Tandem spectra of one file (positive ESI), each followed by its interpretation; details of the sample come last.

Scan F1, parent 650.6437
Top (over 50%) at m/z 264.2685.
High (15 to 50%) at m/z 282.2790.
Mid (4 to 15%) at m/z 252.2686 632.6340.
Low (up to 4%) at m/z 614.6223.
Head-group and chain ions give ceramide: Cer 18:1;O2/24:0, C42H83NO3, [M+H]+. Double-bond positions are not determined. Observed at 15.6 min.
Fragment ions: 252.2686 C17H34N+; 264.2685 C18H34N+; 282.2790 C18H36NO+; 632.6340 C42H82NO2+ (loss of H2O)

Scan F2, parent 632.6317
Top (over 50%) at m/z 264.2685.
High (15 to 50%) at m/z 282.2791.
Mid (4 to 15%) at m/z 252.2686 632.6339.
Fragments are those of a ceramide. Mass fits Cer 18:1;O2/24:0, C42H83NO3, as [M+H-H2O]+. Double-bond positions are not determined. Observed at 15.6 min.
Fragment ions: 252.2686 C17H34N+; 264.2685 C18H34N+; 282.2791 C18H36NO+; 632.6339 C42H82NO2+ precursor

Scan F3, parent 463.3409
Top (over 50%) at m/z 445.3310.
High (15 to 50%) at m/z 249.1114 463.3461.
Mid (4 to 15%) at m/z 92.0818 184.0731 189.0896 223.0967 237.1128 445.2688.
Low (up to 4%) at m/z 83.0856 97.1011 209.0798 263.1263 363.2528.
The ion is C28H47O5+. Estimated probability 0.98. Observed at 15.6 min.
Fragment ions: 223.0967 C12H15O4+; 237.1128 C13H17O4+; 249.1114 C14H17O4+; 445.3310 C28H45O4+ (loss of H2O); 463.3461 C28H47O5+ precursor

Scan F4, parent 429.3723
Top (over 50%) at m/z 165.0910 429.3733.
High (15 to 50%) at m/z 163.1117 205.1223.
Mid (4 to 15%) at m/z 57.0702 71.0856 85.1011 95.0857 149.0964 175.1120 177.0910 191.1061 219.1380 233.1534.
The ion is C29H49O2+. Estimated probability 0.99. Observed at 15.6 min.
Fragment ions: 57.0702 C4H9+; 71.0856 C5H11+; 85.1011 C6H13+; 95.0857 C7H11+; 149.0964 C10H13O+; 163.1117 C11H15O+; 165.0910 C10H13O2+; 175.1120 C12H15O+; 177.0910 C11H13O2+; 191.1061 C12H15O2+; 205.1223 C13H17O2+; 219.1380 C14H19O2+; 233.1534 C15H21O2+; 429.3733 C29H49O2+ precursor

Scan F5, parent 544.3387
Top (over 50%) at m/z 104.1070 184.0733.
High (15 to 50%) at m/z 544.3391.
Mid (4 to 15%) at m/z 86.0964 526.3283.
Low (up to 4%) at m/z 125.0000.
[M+H]+ of LPC 20:4, C28H50NO7P (rule-based lipid annotation). Observed at 15.6 min.
Fragment ions: 86.0964 C5H12N+; 104.1070 C5H14NO+; 184.0733 C5H15NO4P+; 526.3283 C28H49NO6P+ (loss of H2O); 544.3391 C28H51NO7P+ precursor

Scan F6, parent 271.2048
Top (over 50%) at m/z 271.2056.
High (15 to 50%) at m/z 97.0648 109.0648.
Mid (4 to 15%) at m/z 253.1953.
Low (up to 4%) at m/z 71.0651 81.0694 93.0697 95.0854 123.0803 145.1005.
Best ion formula, uncertain: C19H27O+. Class: Steroids and steroid derivatives. Estimated probability 0.89. Observed at 15.7 min.
Fragment ions: 81.0694 C6H9+; 93.0697 C7H9+; 95.0854 C7H11+; 97.0648 C6H9O+; 109.0648 C7H9O+; 123.0803 C8H11O+; 145.1005 C11H13+; 253.1953 C19H25+ (loss of H2O); 271.2056 C19H27O+ precursor

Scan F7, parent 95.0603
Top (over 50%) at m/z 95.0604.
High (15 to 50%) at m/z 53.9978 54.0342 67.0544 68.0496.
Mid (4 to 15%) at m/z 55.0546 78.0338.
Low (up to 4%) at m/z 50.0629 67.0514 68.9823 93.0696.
The ion is C5H7N2+. Estimated probability 1.00. Observed at 15.7 min.
Fragment ions: 54.0342 C3H4N+ (loss of C2H3N); 55.0546 C4H7+ (loss of CN2); 68.0496 C4H6N+ (loss of HCN); 78.0338 C5H4N+ (loss of NH3); 95.0604 C5H7N2+ precursor

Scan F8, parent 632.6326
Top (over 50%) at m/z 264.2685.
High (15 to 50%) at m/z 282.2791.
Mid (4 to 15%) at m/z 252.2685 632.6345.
[M+H-H2O]+ of Cer 18:1;O2/24:0, C42H83NO3 (rule-based lipid annotation). Observed at 15.7 min.
Fragment ions: 252.2685 C17H34N+; 264.2685 C18H34N+; 282.2791 C18H36NO+; 632.6345 C42H82NO2+ precursor

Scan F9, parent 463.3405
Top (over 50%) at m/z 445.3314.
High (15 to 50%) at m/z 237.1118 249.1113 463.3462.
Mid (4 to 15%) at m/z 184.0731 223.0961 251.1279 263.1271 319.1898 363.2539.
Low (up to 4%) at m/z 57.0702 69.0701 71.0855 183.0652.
The ion is C28H47O5+. Estimated probability 0.98. Observed at 15.7 min.
Fragment ions: 223.0961 C12H15O4+; 237.1118 C13H17O4+; 249.1113 C14H17O4+; 251.1279 C14H19O4+; 263.1271 C15H19O4+; 319.1898 C19H27O4+; 363.2539 C22H35O4+; 445.3314 C28H45O4+ (loss of H2O); 463.3462 C28H47O5+ precursor

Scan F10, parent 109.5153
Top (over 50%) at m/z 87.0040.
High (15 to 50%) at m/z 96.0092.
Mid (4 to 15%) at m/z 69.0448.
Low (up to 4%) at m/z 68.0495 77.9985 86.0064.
Not annotated. Observed at 15.7 min.

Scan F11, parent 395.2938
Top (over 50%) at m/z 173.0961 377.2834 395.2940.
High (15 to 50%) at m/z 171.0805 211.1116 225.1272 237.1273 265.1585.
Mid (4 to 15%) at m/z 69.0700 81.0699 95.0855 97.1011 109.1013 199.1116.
The ion is C27H39O2+. Estimated probability 0.99. Observed at 15.7 min.
Fragment ions: 69.0700 C5H9+; 81.0699 C6H9+; 95.0855 C7H11+; 97.1011 C7H13+; 109.1013 C8H13+; 171.0805 C12H11O+; 173.0961 C12H13O+; 199.1116 C14H15O+; 211.1116 C15H15O+; 225.1272 C16H17O+; 237.1273 C17H17O+; 265.1585 C19H21O+; 377.2834 C27H37O+ (loss of H2O); 395.2940 C27H39O2+ precursor

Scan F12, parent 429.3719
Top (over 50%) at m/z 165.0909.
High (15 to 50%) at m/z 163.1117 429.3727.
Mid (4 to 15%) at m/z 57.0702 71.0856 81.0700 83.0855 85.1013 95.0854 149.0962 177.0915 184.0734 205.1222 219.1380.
The ion is C29H49O2+. Class: Prenol lipids. Estimated probability 0.99. Observed at 15.7 min.
Structure candidates, most likely first: Cc1c(C)c2c(c(C)c1O)C=CC(C)(CCCC(C)CCCC(C)CCCC(C)C)O2 as [M+H]+: 12%; Tocopherylquinone, CC1=C(C)C(=O)C(CCC(C)(O)CCCC(C)CCCC(C)CCCC(C)C)=C(C)C1=O as [M+H-H2O]+: 9%; Cc1c(C)c2c(c(C)c1O)CCC(C)(CCCC(C)CCCC(C)CCCC(C)(C)O)O2 as [M+H-H2O]+: 4%; 13-hydroxy-alpha-tocopherol, Cc1c(C)c2c(c(C)c1O)CCC(C)(CCCC(C)CCCC(C)CCCC(C)CO)O2 as [M+H-H2O]+: 3%; none of these: 72%
Fragment ions: 57.0702 C4H9+; 71.0856 C5H11+; 81.0700 C6H9+; 83.0855 C6H11+; 85.1013 C6H13+; 95.0854 C7H11+; 149.0962 C10H13O+; 163.1117 C11H15O+; 165.0909 C10H13O2+; 177.0915 C11H13O2+; 205.1222 C13H17O2+; 219.1380 C14H19O2+; 429.3727 C29H49O2+ precursor

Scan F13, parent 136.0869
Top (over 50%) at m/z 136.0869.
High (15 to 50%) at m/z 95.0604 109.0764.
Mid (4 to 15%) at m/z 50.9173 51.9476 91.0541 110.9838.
The ion is C7H10N3+. Estimated probability 1.00. Observed at 15.8 min.
Fragment ions: 95.0604 C5H7N2+ (loss of C2H3N); 109.0764 C6H9N2+ (loss of HCN); 136.0869 C7H10N3+ precursor

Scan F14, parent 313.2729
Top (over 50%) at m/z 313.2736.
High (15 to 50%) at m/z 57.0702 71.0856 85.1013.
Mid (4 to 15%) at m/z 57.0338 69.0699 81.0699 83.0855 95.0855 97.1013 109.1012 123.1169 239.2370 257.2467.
The ion is C19H37O3+. Class: Glycerolipids. Estimated probability 1.00. Observed at 15.8 min.
Fragment ions: 57.0338 C3H5O+; 57.0702 C4H9+; 69.0699 C5H9+; 71.0856 C5H11+; 81.0699 C6H9+; 83.0855 C6H11+; 85.1013 C6H13+; 95.0855 C7H11+; 97.1013 C7H13+; 109.1012 C8H13+; 123.1169 C9H15+; 239.2370 C16H31O+ (loss of C3H6O2); 257.2467 C16H33O2+ (loss of C3H4O); 313.2736 C19H37O3+ precursor

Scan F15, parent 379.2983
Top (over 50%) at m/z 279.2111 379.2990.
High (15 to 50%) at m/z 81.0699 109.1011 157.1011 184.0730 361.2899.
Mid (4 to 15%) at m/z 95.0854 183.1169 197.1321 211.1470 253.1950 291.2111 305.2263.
Level 4: C27H39O+. Observed at 15.8 min.
Fragment ions: 81.0699 C6H9+; 95.0854 C7H11+; 109.1011 C8H13+; 157.1011 C12H13+; 183.1169 C14H15+; 197.1321 C15H17+; 253.1950 C19H25+; 279.2111 C21H27+; 291.2111 C22H27+ (loss of C5H12O); 305.2263 C23H29+ (loss of C4H10O); 361.2899 C27H37+ (loss of H2O); 379.2990 C27H39O+ precursor

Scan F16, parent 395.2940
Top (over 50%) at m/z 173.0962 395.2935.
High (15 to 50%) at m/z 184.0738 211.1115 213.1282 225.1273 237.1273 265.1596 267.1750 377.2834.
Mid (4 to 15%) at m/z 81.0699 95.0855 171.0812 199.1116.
The ion is C27H39O2+. Estimated probability 0.99. Observed at 15.9 min.
Fragment ions: 81.0699 C6H9+; 95.0855 C7H11+; 171.0812 C12H11O+; 173.0962 C12H13O+; 199.1116 C14H15O+; 211.1115 C15H15O+; 213.1282 C15H17O+; 225.1273 C16H17O+; 237.1273 C17H17O+; 265.1596 C19H21O+; 267.1750 C19H23O+; 377.2834 C27H37O+ (loss of H2O); 395.2935 C27H39O2+ precursor

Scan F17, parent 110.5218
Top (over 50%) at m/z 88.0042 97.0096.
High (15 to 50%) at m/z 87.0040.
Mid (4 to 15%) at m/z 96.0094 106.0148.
No annotation. Observed at 15.9 min.

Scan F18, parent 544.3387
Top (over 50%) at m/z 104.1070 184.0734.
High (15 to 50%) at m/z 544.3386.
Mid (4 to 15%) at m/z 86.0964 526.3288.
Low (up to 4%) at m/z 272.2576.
Lipid: LPC 20:4 (C28H50NO7P, [M+H]+). Observed at 15.9 min.
Fragment ions: 86.0964 C5H12N+; 104.1070 C5H14NO+; 184.0734 C5H15NO4P+; 526.3288 C28H49NO6P+ (loss of H2O); 544.3386 C28H51NO7P+ precursor

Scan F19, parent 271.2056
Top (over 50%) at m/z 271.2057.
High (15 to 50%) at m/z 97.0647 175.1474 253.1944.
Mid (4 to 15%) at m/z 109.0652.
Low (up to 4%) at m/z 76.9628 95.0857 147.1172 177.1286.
The ion is C19H27O+. Class: Steroids and steroid derivatives. Estimated probability 1.00. Observed at 15.9 min.
Fragment ions: 95.0857 C7H11+; 97.0647 C6H9O+; 109.0652 C7H9O+; 147.1172 C11H15+; 175.1474 C13H19+ (loss of C6H8O); 253.1944 C19H25+ (loss of H2O); 271.2057 C19H27O+ precursor

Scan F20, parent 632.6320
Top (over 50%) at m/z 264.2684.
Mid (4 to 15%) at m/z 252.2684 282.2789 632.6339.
[M+H-H2O]+ of Cer 18:1;O2/24:0, C42H83NO3 (rule-based lipid annotation). Double-bond positions are not determined. Observed at 15.9 min.
Fragment ions: 252.2684 C17H34N+; 264.2684 C18H34N+; 282.2789 C18H36NO+; 632.6339 C42H82NO2+ precursor

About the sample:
Organism or sample type: Homo sapiens
This injection: material: meconium; method: LC-MS/MS positive, data-dependent MS2 setting IE1
Project: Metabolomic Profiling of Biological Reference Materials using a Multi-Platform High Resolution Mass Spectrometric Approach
Keywords: Metabolomics, Biofluid
Repository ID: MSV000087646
